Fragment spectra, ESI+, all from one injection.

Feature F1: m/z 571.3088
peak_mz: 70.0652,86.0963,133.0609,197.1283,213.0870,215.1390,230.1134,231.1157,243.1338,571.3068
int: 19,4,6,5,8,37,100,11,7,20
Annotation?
Not annotated. RT 2.2 min.

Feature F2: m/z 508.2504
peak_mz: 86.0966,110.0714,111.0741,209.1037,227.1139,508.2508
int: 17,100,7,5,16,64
ion: C5H12N+,C5H8N3+,-,C9H13N4O2+,C9H15N4O3+,precursor
What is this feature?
The ion is C22H34N7O7+. Class: Polypeptides. RT 1.7 min.

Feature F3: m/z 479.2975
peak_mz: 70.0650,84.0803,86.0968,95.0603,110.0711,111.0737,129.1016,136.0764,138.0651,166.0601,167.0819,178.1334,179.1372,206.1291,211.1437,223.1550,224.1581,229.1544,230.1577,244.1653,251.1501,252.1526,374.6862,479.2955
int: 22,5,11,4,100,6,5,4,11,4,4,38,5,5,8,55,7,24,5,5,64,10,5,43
ion: C4H8N+,C5H10N+,C5H12N+,C5H7N2+,C5H8N3+,-,C6H13N2O+,C8H10NO+,-,-,C8H11N2O2+,C10H16N3+,-,C11H16N3O+,C11H19N2O2+,C11H19N4O+,-,-,-,C11H22N3O3+,C12H19N4O2+,-,-,precursor
Best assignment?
C23H39N6O5+; most likely C23H38N6O5 as [M+H]+. No structure assigned. Class: Polypeptides. RT 2.8 min.
Possible structures for C23H38N6O5 [M+H]+ (probability): CC(C)CC(NC(=O)C1CCCN1C(=O)C(CC(C)C)NC(=O)C(N)Cc1cnc[nH]1)C(=O)O (in silico) (8%); CCC(C)C(NC(=O)C1CCCN1C(=O)C(NC(=O)C(N)Cc1cnc[nH]1)C(C)CC)C(=O)O (in silico) (3%); CCC(C)C(NC(=O)C1CCCN1C(=O)C(CC(C)C)NC(=O)C(N)Cc1cnc[nH]1)C(=O)O (in silico) (3%); CCC(C)C(NC(=O)C(N)Cc1cnc[nH]1)C(=O)N1CCCC1C(=O)NC(CC(C)C)C(=O)O (in silico) (3%); something else (83%)

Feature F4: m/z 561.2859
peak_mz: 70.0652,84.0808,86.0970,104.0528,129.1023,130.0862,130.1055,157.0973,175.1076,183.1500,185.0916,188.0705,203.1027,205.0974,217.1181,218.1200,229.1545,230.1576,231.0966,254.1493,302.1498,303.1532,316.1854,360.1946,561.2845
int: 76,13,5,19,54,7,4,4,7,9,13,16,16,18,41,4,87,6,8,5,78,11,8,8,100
ion: C4H8N+,C5H10N+,C5H12N+,C4H10NS+,C6H13N2O+,C6H12NO2+,-,C7H13N2O2+,C7H15N2O3+,-,C8H13N2O3+,C11H10NO2+,C8H15N2O4+,C11H13N2O2+,C9H17N2O4+,-,-,-,C9H15N2O5+,C12H20N3O3+,-,-,-,-,precursor
What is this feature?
C27H41N6O5S+; most likely C27H40N6O5S as [M+H]+. No structure assigned. RT 3.0 min.
Possible structures for C27H40N6O5S [M+H]+ (probability): CSCCC(N)C(=O)NC(CCCCN)C(=O)N1CCCC1C(=O)NC(Cc1c[nH]c2ccccc12)C(=O)O (in silico) (20%); something else (80%)

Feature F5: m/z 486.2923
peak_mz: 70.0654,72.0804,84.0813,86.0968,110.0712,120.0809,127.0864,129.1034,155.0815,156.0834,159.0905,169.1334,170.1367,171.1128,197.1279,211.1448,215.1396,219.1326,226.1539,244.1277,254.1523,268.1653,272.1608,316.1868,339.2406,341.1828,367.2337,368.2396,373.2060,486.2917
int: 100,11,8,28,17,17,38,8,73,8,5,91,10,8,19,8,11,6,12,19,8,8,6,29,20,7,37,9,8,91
ion: C4H8N+,C4H10N+,C5H10N+,C5H12N+,C5H8N3+,-,C6H11N2O+,-,C7H11N2O2+,-,-,C9H17N2O+,-,C8H15N2O2+,C10H17N2O2+,C11H19N2O2+,C10H19N2O3+,-,-,-,-,C13H22N3O3+,C12H22N3O4+,C14H26N3O5+,-,C15H25N4O5+,C18H31N4O4+,-,-,precursor
Identity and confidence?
C22H40N5O7+; most likely C22H39N5O7 as [M+H]+. No structure assigned. Class: Polypeptides. RT 2.9 min.

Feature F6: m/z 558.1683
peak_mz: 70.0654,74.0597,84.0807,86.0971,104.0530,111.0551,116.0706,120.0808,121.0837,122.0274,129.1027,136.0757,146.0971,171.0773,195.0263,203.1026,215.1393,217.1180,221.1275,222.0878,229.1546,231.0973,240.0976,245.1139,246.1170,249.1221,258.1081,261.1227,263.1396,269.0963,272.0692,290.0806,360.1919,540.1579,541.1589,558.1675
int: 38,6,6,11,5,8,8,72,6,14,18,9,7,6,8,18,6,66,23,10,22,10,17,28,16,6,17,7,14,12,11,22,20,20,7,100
ion: C4H8N+,C3H8NO+,C5H10N+,C5H12N+,-,C5H7N2O+,C5H10NO2+,-,-,-,C6H13N2O+,C8H10NO+,-,-,-,-,-,-,-,-,-,C15H13F2+,C10H14N3O4+,-,-,-,C16H14F2N+,C14H17N2O3+,-,-,-,-,-,C28H20F2N7O3+ (H2O lost),-,precursor
What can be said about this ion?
Formula C28H21F2N7O4 ([M+H]+), rings plus double bonds: 21. No structure assigned. RT 2.0 min.

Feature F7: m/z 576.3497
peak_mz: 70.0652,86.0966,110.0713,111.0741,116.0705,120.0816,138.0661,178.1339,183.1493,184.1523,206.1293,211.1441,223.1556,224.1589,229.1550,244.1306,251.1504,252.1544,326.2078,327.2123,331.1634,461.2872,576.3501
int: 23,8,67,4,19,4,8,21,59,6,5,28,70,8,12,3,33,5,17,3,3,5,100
ion: C4H8N+,C5H12N+,C5H8N3+,-,C5H10NO2+,-,C6H8N3O+,C10H16N3+,-,-,C11H16N3O+,C11H19N2O2+,C11H19N4O+,-,-,C11H14N7+,C12H19N4O2+,-,-,-,-,C23H37N6O4+,precursor
What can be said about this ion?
C28H46N7O6+; most likely C28H45N7O6 as [M+H]+. No structure assigned. Class: Polypeptides. RT 3.4 min.
Possible structures for C28H45N7O6 [M+H]+ (probability): CC(C)CC(NC(=O)C1CCCN1C(=O)C(CC(C)C)NC(=O)C(N)Cc1cnc[nH]1)C(=O)N1CCCC1C(=O)O (30%); CC(C)CC(N)C(=O)NC(Cc1cnc[nH]1)C(=O)N1CCCC1C(=O)NC(CC(C)C)C(=O)N1CCCC1C(=O)O (in silico) (4%); something else (66%)

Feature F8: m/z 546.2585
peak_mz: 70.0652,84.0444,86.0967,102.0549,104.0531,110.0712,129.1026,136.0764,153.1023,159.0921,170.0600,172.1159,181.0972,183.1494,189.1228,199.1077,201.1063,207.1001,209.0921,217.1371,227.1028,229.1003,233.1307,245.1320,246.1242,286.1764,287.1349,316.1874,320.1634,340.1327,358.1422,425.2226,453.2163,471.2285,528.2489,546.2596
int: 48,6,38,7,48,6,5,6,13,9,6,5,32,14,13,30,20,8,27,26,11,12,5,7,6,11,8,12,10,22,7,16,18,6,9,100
ion: C4H8N+,C4H6NO+,C5H12N+,C4H8NO2+,C4H10NS+,C5H8N3+,C6H13N2O+,C8H10NO+,C8H13N2O+,C10H11N2+,-,C9H18NS+,C9H13N2O2+,-,C8H17N2O3+,C9H15N2O3+,C9H17N2OS+,C10H13N3O2+•,C10H13N2O3+,C10H21N2OS+,C10H15N2O4+,-,-,-,C13H16N3O2+,C13H24N3O4+,C11H19N4O5+,C14H26N3O5+,-,C15H22N3O4S+,C15H24N3O5S+,C20H33N4O4S+,C21H33N4O5S+ (C2H7NO3 lost),-,C23H38N5O7S+ (H2O lost),precursor
What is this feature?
C23H40N5O8S+; most likely C23H39N5O8S as [M+H]+. No structure assigned. Class: Polypeptides. RT 3.3 min.

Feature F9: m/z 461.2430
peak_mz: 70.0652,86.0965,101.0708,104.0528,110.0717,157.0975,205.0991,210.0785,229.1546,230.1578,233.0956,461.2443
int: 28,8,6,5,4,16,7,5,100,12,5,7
ion: C4H8N+,C5H12N+,C4H9N2O+,C4H10NS+,C5H8N3+,C7H13N2O2+,-,-,-,-,-,precursor
Which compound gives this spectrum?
The ion is C20H37N4O6S+. Class: Carboxylic acids and derivatives. RT 2.4 min.

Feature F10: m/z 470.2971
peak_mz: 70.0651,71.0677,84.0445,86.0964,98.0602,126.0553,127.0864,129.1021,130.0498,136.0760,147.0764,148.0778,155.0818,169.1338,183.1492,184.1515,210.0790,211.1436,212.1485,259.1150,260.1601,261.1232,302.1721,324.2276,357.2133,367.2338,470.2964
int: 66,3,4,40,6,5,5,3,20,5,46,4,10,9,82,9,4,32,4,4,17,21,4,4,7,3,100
ion: C4H8N+,-,C4H6NO+,C5H12N+,C5H8NO+,C6H8NO2+,C6H11N2O+,C6H13N2O+,C5H8NO3+,C8H10NO+,C5H11N2O3+,-,C7H11N2O2+,C9H17N2O+,-,-,-,C11H19N2O2+,-,-,C11H22N3O4+,-,-,C17H30N3O3+,C16H29N4O5+,C18H31N4O4+,precursor
What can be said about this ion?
C22H40N5O6+; most likely C22H39N5O6 as [M+H]+. No structure assigned. Class: Polypeptides. RT 2.2 min.

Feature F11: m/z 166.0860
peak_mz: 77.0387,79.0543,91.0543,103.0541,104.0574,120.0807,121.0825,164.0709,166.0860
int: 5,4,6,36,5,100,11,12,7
ion: C6H5+ (C3H7NO2 lost),C6H7+ (C3H5NO2 lost),C7H7+ (C2H5NO2 lost),C8H7+ (CH5NO2 lost),-,-,-,-,precursor
Which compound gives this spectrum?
The ion is C9H12NO2+. Class: Carboxylic acids and derivatives. RT 1.5 min.

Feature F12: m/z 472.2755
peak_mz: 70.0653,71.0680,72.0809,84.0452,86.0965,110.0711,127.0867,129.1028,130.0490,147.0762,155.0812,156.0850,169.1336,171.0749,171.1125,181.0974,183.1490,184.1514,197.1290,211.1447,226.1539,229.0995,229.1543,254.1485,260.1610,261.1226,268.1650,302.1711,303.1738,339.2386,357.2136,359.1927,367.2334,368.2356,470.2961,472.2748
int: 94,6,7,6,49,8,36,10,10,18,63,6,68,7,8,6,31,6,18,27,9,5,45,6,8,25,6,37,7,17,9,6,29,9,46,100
ion: C4H8N+,-,C4H10N+,C4H6NO+,C5H12N+,C5H8N3+,C6H11N2O+,C6H13N2O+,C5H8NO3+,C5H11N2O3+,C7H11N2O2+,-,C9H17N2O+,-,C8H15N2O2+,C9H13N2O2+,-,-,C10H17N2O2+,C11H19N2O2+,-,-,-,-,C11H22N3O4+,-,C13H22N3O3+,C13H24N3O5+,-,-,C16H29N4O5+,C15H27N4O6+,C18H31N4O4+,-,-,precursor
Which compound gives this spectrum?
C21H38N5O7+; most likely C21H37N5O7 as [M+H]+. No structure assigned. Class: Polypeptides. RT 2.4 min.
Possible structures for C21H37N5O7 [M+H]+ (probability): CCC(C)C(N)C(=O)NCC(=O)N1CCCC1C(=O)NC(C(=O)NC(CO)C(=O)O)C(C)C (in silico) (7%); CC(C)CC(N)C(=O)NCC(=O)N1CCCC1C(=O)NC(C(=O)NC(CO)C(=O)O)C(C)C (in silico) (4%); something else (89%)

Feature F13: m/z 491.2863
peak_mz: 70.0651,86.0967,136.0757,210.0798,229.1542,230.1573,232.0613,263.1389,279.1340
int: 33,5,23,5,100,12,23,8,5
ion: C4H8N+,C5H12N+,C8H10NO+,-,-,-,C12H10NO4+,C14H19N2O3+,C14H19N2O4+
Best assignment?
C25H39N4O6+; most likely C25H38N4O6 as [M+H]+. No structure assigned. RT 1.4 min.
Possible structures for C25H38N4O6 [M+H]+ (probability): tyrosyl-l-valyl-l-prolyl-l-leucine, CC(C)CC(NC(=O)C1CCCN1C(=O)C(NC(=O)C(N)Cc1ccc(O)cc1)C(C)C)C(=O)O (14%); CCC(C)C(NC(=O)C1CCCN1C(=O)C(NC(=O)C(N)Cc1ccc(O)cc1)C(C)C)C(=O)O (in silico) (4%); something else (82%)

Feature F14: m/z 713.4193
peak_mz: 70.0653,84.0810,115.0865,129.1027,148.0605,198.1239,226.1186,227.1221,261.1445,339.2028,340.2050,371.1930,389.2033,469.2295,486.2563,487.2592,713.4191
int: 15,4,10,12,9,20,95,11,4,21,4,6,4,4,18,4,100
ion: C4H8N+,C5H10N+,C5H11N2O+,C6H13N2O+,C5H10NO4+,C9H16N3O2+,C10H16N3O3+,-,C11H21N2O5+,-,-,-,-,C21H33N4O8+,C21H36N5O8+,-,precursor
Annotation?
C32H57N8O10+; most likely C32H56N8O10 as [M+H]+. No structure assigned. Class: Carboxylic acids and derivatives. RT 2.3 min.

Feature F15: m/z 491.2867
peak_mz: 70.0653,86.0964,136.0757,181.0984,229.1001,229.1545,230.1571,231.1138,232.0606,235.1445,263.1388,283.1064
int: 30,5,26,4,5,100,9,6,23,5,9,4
ion: C4H8N+,C5H12N+,C8H10NO+,-,C18H13+,-,-,-,C12H10NO4+,C13H19N2O2+,C14H19N2O3+,-
Which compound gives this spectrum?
C25H39N4O6+; most likely C25H38N4O6 as [M+H]+. No structure assigned. RT 1.9 min.
Possible structures for C25H38N4O6 [M+H]+ (probability): tyrosyl-l-valyl-l-prolyl-l-leucine, CC(C)CC(NC(=O)C1CCCN1C(=O)C(NC(=O)C(N)Cc1ccc(O)cc1)C(C)C)C(=O)O (14%); CCC(C)C(NC(=O)C1CCCN1C(=O)C(NC(=O)C(N)Cc1ccc(O)cc1)C(C)C)C(=O)O (in silico) (4%); something else (82%)

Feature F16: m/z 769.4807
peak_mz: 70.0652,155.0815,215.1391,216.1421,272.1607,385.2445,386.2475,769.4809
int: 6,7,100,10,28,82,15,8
ion: C4H8N+,C7H11N2O2+,C10H19N2O3+,-,C12H22N3O4+,-,-,precursor
What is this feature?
The ion is C36H65N8O10+. Class: Polypeptides. RT 3.0 min.

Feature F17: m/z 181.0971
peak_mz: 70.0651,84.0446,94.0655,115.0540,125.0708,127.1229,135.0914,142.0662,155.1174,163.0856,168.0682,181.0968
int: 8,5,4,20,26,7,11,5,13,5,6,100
ion: C4H8N+,C4H6NO+ (C5H7NO lost),C6H8N+ (C3H5NO2 lost),-,C6H9N2O+ (C3H4O lost),-,C8H11N2+ (CH2O2 lost),-,-,C9H11N2O+ (H2O lost),-,precursor
What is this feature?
The ion is C9H13N2O2+. RT 2.9 min.

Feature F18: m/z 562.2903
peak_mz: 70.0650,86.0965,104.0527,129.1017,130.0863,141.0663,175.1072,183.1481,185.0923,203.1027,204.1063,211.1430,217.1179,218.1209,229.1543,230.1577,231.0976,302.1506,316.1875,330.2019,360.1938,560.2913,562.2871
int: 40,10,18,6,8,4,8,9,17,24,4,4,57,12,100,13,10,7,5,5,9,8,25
ion: C4H8N+,C5H12N+,C4H10NS+,C6H13N2O+,C6H12NO2+,C6H9N2O2+,C7H15N2O3+,-,C8H13N2O3+,C8H15N2O4+,-,-,C9H17N2O4+,-,-,-,C9H15N2O5+,C16H20N3O3+,C14H26N3O5+,C15H28N3O5+,C16H30N3O4S+,-,precursor
What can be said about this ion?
C24H44N5O8S+; most likely C24H43N5O8S as [M+H]+. No structure assigned. RT 2.4 min.
Possible structures for C24H43N5O8S [M+H]+ (probability): CSCCC(NC(=O)C(NC(=O)C(N)C(C)O)C(C)O)C(=O)N1CCCC1C(=O)NC(CC(C)C)C(=O)O (in silico) (7%); CCC(C)C(NC(=O)C1CCCN1C(=O)C(CCSC)NC(=O)C(NC(=O)C(N)C(C)O)C(C)O)C(=O)O (in silico) (5%); something else (88%)

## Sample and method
Acquired on: impact II
Study design: Reference dataset of bacterial culture extracts contributed to the microbeMASST library. It includes Burkholderia thailandensis isolates grown in culture and Vibrio coralliilyticus and Pseudoalteromonas strains isolated from coral. Culture medium blanks are included.
Extract: ethyl acetate (100%)
Run type: medium control
Material: LB culture medium
Medium: LB
Tags: microbeMAAST, Burkholderia, Virbrio
